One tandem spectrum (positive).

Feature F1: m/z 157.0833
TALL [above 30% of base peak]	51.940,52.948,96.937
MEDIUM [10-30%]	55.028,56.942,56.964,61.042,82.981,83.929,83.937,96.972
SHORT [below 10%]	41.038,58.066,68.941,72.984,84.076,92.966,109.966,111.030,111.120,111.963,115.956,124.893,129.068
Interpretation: Unassigned.

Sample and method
Source: Homo sapiens
Instrument: 6545 Q-TOF LC/MS
Study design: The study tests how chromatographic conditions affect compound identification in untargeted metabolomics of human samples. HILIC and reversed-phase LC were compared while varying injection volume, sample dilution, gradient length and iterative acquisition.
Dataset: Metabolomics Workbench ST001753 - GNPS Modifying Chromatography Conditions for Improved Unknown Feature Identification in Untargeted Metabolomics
